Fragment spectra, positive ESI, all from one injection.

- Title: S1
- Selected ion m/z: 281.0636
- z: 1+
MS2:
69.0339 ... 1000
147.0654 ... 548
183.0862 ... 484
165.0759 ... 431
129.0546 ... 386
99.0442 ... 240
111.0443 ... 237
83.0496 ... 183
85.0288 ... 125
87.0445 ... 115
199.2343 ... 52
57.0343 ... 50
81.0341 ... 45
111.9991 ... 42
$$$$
The ion is best explained as C6H18O10P+. Elutes at 46 s.
Peak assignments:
183.0862 = C6H15O6+
147.0654 = C6H11O4+
129.0546 = C6H9O3+
111.0443 = C6H7O2+
99.0442 = C5H7O2+
87.0445 = C4H7O2+
85.0288 = C4H5O2+
83.0496 = C5H7O+
81.0341 = C5H5O+
69.0339 = C4H5O+
57.0343 = C3H5O+

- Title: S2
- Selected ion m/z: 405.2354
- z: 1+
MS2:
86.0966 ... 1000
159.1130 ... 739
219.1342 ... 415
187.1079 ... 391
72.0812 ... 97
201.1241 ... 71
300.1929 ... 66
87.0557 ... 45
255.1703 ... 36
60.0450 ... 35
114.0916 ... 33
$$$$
Likely formula C17H32N4O7 ([M+H]+, ion C17H33N4O7+). Class: Polypeptides. Elutes at 84 s.
Peak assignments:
300.1929 = C14H26N3O4+
219.1342 = C9H19N2O4+
201.1241 = C9H17N2O3+
187.1079 = C8H15N2O3+
159.1130 = C7H15N2O2+
87.0557 = C3H7N2O+
86.0966 = C5H12N+
72.0812 = C4H10N+
Possible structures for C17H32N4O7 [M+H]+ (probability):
CC(C)CC(NC(=O)C(NC(=O)C(N)CO)C(C)C)C(=O)NC(CO)C(=O)O, p=44%
CCC(C)C(NC(=O)C(NC(=O)C(N)CO)C(C)C)C(=O)NC(CO)C(=O)O (in silico), p=4%
other, p=52%

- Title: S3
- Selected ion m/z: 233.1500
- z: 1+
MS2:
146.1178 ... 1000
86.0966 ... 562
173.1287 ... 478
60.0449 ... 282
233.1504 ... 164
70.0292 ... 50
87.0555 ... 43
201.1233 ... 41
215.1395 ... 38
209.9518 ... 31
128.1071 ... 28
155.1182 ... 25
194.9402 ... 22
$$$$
Likely formula C10H20N2O4 ([M+H]+, ion C10H21N2O4+). Class: Carboxylic acids and derivatives. Elutes at 93 s.
Peak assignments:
233.1504 = C10H21N2O4+ (precursor)
201.1233 = C9H17N2O3+
173.1287 = C8H17N2O2+
146.1178 = C7H16NO2+
87.0555 = C3H7N2O+
86.0966 = C5H12N+
70.0292 = C3H4NO+
60.0449 = C2H6NO+
Possible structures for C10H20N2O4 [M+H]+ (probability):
CCC(C)C(NC(=O)C(N)CO)C(=O)OC (in silico), p=12%
other, p=88%

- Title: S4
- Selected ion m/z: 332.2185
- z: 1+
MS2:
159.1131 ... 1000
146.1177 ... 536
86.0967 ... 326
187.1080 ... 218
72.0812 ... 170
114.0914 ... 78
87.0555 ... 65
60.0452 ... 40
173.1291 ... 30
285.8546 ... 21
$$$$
Likely formula C15H29N3O5 ([M+H]+, ion C15H30N3O5+). Elutes at 231 s.
Peak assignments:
187.1080 = C8H15N2O3+
159.1131 = C7H15N2O2+
146.1177 = C7H16NO2+
114.0914 = C6H12NO+
87.0555 = C3H7N2O+
86.0967 = C5H12N+
72.0812 = C4H10N+
60.0452 = C2H6NO+

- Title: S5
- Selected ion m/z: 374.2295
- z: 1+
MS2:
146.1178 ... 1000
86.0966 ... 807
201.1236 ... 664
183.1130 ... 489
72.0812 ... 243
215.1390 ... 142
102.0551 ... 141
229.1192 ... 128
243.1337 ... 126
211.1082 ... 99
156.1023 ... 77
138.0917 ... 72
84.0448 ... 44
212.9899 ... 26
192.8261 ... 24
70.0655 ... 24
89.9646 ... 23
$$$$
Likely formula C17H31N3O6 ([M+H]+, ion C17H32N3O6+). Class: Polypeptides. Elutes at 247 s.
Peak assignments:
243.1337 = C11H19N2O4+
229.1192 = C10H17N2O4+
215.1390 = C10H19N2O3+
211.1082 = C10H15N2O3+
201.1236 = C9H17N2O3+
183.1130 = C9H15N2O2+
156.1023 = C8H14NO2+
146.1178 = C7H16NO2+
138.0917 = C8H12NO+
102.0551 = C4H8NO2+
86.0966 = C5H12N+
84.0448 = C4H6NO+
72.0812 = C4H10N+

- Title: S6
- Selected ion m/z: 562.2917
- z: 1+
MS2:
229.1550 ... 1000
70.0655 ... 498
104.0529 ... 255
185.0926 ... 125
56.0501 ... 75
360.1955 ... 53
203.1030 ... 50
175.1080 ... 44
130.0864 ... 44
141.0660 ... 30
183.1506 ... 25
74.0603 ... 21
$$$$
Likely formula C24H43N5O8S ([M+H]+, ion C24H44N5O8S+). Elutes at 255 s.
Peak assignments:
360.1955 = C16H30N3O4S+
229.1550 = C11H21N2O3+
203.1030 = C8H15N2O4+
185.0926 = C8H13N2O3+
175.1080 = C7H15N2O3+
130.0864 = C6H12NO2+
104.0529 = C4H10NS+
70.0655 = C4H8N+
56.0501 = C3H6N+
Possible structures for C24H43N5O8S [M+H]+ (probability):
CSCCC(NC(=O)C(NC(=O)C(N)C(C)O)C(C)O)C(=O)N1CCCC1C(=O)NC(CC(C)C)C(=O)O (in silico), p=7%
CCC(C)C(NC(=O)C1CCCN1C(=O)C(CCSC)NC(=O)C(NC(=O)C(N)C(C)O)C(C)O)C(=O)O (in silico), p=5%
other, p=88%

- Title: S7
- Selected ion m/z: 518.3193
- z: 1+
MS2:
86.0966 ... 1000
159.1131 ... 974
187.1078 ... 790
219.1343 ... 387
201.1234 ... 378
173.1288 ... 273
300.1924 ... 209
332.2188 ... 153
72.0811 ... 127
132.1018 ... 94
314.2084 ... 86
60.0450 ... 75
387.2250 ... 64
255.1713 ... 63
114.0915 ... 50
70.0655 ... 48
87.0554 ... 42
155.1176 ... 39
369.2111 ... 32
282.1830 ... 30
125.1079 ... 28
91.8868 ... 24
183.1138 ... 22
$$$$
Likely formula C23H43N5O8 ([M+H]+, ion C23H44N5O8+). Elutes at 302 s.
Peak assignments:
387.2250 = C17H31N4O6+
332.2188 = C15H30N3O5+
314.2084 = C15H28N3O4+
300.1924 = C14H26N3O4+
255.1713 = C13H23N2O3+
219.1343 = C9H19N2O4+
201.1234 = C9H17N2O3+
187.1078 = C8H15N2O3+
173.1288 = C8H17N2O2+
159.1131 = C7H15N2O2+
132.1018 = C6H14NO2+
114.0915 = C6H12NO+
87.0554 = C3H7N2O+
86.0966 = C5H12N+
72.0811 = C4H10N+
70.0655 = C4H8N+
60.0450 = C2H6NO+

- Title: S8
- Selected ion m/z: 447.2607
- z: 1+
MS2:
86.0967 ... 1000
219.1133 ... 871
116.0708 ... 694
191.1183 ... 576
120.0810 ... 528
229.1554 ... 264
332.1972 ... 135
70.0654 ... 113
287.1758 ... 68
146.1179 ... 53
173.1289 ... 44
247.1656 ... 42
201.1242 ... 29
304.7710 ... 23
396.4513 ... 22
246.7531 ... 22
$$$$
Likely formula C23H34N4O5 ([M+H]+, ion C23H35N4O5+). Class: Polypeptides. Elutes at 312 s.
Peak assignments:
332.1972 = C18H26N3O3+
287.1758 = C17H23N2O2+
247.1656 = C11H23N2O4+
229.1554 = C11H21N2O3+
219.1133 = C12H15N2O2+
191.1183 = C11H15N2O+
173.1289 = C8H17N2O2+
146.1179 = C7H16NO2+
120.0810 = C8H10N+
116.0708 = C5H10NO2+
86.0967 = C5H12N+
70.0654 = C4H8N+

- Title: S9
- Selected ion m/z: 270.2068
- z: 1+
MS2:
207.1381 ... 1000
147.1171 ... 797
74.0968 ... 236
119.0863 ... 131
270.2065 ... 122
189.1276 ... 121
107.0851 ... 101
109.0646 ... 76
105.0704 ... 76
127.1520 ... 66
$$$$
Composition C15H28NO3+; not identified further. Elutes at 315 s.
Peak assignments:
270.2065 = C15H28NO3+ (precursor)
207.1381 = C13H19O2+
189.1276 = C13H17O+
147.1171 = C11H15+
119.0863 = C9H11+
109.0646 = C7H9O+
107.0851 = C8H11+
105.0704 = C8H9+

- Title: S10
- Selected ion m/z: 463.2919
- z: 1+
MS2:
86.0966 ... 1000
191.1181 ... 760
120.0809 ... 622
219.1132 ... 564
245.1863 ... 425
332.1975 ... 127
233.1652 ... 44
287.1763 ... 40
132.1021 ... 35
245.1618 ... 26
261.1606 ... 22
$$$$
Likely formula C24H38N4O5 ([M+H]+, ion C24H39N4O5+). Class: Polypeptides. Elutes at 346 s.
Peak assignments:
332.1975 = C18H26N3O3+
287.1763 = C17H23N2O2+
245.1863 = C12H25N2O3+
233.1652 = C14H21N2O+
219.1132 = C12H15N2O2+
191.1181 = C11H15N2O+
120.0809 = C8H10N+
86.0966 = C5H12N+
Possible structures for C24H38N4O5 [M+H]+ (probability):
CC(C)CC(NC(=O)C(CC(C)C)NC(=O)C(Cc1ccccc1)NC(=O)C(C)N)C(=O)O (in silico), p=14%
CCC(C)C(NC(=O)C(CC(C)C)NC(=O)C(Cc1ccccc1)NC(=O)C(C)N)C(=O)O (in silico), p=4%
other, p=82%

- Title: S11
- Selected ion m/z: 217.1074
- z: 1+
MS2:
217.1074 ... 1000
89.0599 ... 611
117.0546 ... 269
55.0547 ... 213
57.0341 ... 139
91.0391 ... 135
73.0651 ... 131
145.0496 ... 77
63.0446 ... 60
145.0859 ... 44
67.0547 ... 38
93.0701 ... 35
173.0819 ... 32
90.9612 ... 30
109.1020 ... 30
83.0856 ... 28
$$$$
Formula only (level 4): ion C10H17O5+; adduct uncertain. Elutes at 349 s.
Peak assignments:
217.1074 = C10H17O5+ (precursor)
173.0819 = C8H13O4+
145.0859 = C7H13O3+
145.0496 = C6H9O4+
117.0546 = C5H9O3+
109.1020 = C8H13+
93.0701 = C7H9+
91.0391 = C3H7O3+
89.0599 = C4H9O2+
83.0856 = C6H11+
73.0651 = C4H9O+
67.0547 = C5H7+
63.0446 = C2H7O2+
57.0341 = C3H5O+
55.0547 = C4H7+

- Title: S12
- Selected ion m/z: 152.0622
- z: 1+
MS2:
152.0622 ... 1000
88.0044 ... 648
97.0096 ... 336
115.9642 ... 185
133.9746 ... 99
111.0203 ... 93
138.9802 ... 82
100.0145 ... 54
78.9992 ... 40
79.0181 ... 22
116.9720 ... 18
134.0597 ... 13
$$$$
Unknown. Elutes at 352 s.

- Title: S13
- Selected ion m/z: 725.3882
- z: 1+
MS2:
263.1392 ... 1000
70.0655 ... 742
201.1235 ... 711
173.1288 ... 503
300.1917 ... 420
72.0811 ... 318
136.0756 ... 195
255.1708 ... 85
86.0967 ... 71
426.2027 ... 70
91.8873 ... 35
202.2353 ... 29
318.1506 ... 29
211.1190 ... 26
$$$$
Likely formula C37H52N6O9 ([M+H]+, ion C37H53N6O9+). Class: Carboxylic acids and derivatives. Elutes at 365 s.
Peak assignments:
426.2027 = C23H28N3O5+
300.1917 = C14H26N3O4+
263.1392 = C14H19N2O3+
255.1708 = C13H23N2O3+
201.1235 = C9H17N2O3+
173.1288 = C8H17N2O2+
136.0756 = C8H10NO+
86.0967 = C5H12N+
72.0811 = C4H10N+
70.0655 = C4H8N+
Possible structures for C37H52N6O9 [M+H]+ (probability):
CC(C)CC(NC(=O)C(N)CO)C(=O)NC(C(=O)NC(Cc1ccc(O)cc1)C(=O)N1CCCC1C(=O)NC(Cc1ccccc1)C(=O)O)C(C)C (in silico), p=17%
CCC(C)C(NC(=O)C(N)CO)C(=O)NC(C(=O)NC(Cc1ccc(O)cc1)C(=O)N1CCCC1C(=O)NC(Cc1ccccc1)C(=O)O)C(C)C (in silico), p=5%
other, p=78%

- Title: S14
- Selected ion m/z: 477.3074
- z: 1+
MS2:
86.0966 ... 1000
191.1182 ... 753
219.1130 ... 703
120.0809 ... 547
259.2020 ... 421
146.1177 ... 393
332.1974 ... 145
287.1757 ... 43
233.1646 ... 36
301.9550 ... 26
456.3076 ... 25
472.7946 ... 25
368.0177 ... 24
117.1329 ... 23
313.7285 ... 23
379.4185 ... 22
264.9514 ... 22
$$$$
Likely formula C25H40N4O5 ([M+H]+, ion C25H41N4O5+). Class: Polypeptides. Elutes at 394 s.
Peak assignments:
332.1974 = C18H26N3O3+
287.1757 = C17H23N2O2+
259.2020 = C13H27N2O3+
219.1130 = C12H15N2O2+
191.1182 = C11H15N2O+
146.1177 = C7H16NO2+
120.0809 = C8H10N+
86.0966 = C5H12N+
Possible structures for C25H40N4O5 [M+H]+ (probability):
COC(=O)C(CC(C)C)NC(=O)C(CC(C)C)NC(=O)C(Cc1ccccc1)NC(=O)C(C)N (in silico), p=20%
other, p=80%

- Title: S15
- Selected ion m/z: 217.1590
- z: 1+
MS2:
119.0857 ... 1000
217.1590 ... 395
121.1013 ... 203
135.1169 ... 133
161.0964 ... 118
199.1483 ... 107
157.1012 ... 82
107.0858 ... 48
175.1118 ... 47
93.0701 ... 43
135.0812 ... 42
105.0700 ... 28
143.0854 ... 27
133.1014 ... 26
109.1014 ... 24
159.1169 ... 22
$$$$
Composition C15H21O+; not identified further. Class: Prenol lipids. Elutes at 395 s.
Peak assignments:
217.1590 = C15H21O+ (precursor)
199.1483 = C15H19+
175.1118 = C12H15O+
161.0964 = C11H13O+
157.1012 = C12H13+
135.1169 = C10H15+
135.0812 = C9H11O+
121.1013 = C9H13+
119.0857 = C9H11+
107.0858 = C8H11+
93.0701 = C7H9+

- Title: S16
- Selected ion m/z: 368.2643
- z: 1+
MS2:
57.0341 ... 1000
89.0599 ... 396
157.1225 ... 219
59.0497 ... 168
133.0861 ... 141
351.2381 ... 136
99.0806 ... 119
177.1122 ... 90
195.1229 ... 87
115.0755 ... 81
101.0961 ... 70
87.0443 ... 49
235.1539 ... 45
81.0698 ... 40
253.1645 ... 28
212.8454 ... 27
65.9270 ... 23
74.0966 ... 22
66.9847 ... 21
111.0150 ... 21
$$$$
Likely formula C17H34O7 ([M+NH4]+, ion C17H38NO7+). Class: Organooxygen compounds. Elutes at 395 s.
Peak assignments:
351.2381 = C17H35O7+
235.1539 = C11H23O5+
195.1229 = C8H19O5+
177.1122 = C8H17O4+
157.1225 = C9H17O2+
133.0861 = C6H13O3+
115.0755 = C6H11O2+
101.0961 = C6H13O+
99.0806 = C6H11O+
89.0599 = C4H9O2+
87.0443 = C4H7O2+
59.0497 = C3H7O+
57.0341 = C3H5O+
Possible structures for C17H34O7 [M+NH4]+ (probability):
C=CCOCC(C)OCC(C)OCCOCCOCCOCCO (in silico), p=18%
other, p=82%

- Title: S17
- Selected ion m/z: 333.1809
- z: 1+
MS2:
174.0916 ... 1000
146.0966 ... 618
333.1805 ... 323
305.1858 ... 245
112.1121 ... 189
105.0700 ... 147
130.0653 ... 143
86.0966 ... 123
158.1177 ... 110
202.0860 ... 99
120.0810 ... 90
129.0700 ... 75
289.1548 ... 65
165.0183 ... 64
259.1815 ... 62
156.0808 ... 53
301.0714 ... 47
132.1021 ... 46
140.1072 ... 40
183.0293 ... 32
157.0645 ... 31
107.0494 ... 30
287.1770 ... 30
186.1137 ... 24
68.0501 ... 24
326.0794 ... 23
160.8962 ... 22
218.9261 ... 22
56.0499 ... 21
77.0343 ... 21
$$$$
Ion formula probably C18H25N2O4+. This ion alone may not settle the call. Elutes at 415 s.
Peak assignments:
333.1805 = C18H25N2O4+ (precursor)
305.1858 = C17H25N2O3+
289.1548 = C16H21N2O3+
259.1815 = C16H23N2O+
202.0860 = C12H12NO2+
174.0916 = C11H12NO+
165.0183 = C8H5O4+
158.1177 = C8H16NO2+
156.0808 = C11H10N+
146.0966 = C10H12N+
132.1021 = C6H14NO2+
130.0653 = C9H8N+
129.0700 = C10H9+
120.0810 = C8H10N+
112.1121 = C7H14N+
105.0700 = C8H9+
86.0966 = C5H12N+

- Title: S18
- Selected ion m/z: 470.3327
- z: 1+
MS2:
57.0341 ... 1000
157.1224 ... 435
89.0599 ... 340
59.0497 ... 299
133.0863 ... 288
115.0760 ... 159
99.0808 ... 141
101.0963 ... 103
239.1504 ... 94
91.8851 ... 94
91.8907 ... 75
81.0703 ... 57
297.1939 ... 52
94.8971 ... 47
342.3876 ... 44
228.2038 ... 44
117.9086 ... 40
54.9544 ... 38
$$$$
Likely formula C22H44O9 ([M+NH4]+, ion C22H48NO9+). Class: Organooxygen compounds. Elutes at 456 s.
Peak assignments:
157.1224 = C9H17O2+
133.0863 = C6H13O3+
115.0760 = C6H11O2+
101.0963 = C6H13O+
99.0808 = C6H11O+
89.0599 = C4H9O2+
81.0703 = C6H9+
59.0497 = C3H7O+
57.0341 = C3H5O+
Possible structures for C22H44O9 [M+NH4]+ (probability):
C=CCOCC(C)OCC(C)OCC(C)OCCOCCOCCOCCOCCO (in silico), p=20%
other, p=80%

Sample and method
Acquired on: Q Exactive
Study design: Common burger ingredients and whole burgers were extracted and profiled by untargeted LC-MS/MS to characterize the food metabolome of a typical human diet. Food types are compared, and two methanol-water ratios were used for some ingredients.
Material: Burger
Extract: methanol-water 4:1
Method: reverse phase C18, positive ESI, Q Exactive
Data set: Burger ingredients common human diet
Tags: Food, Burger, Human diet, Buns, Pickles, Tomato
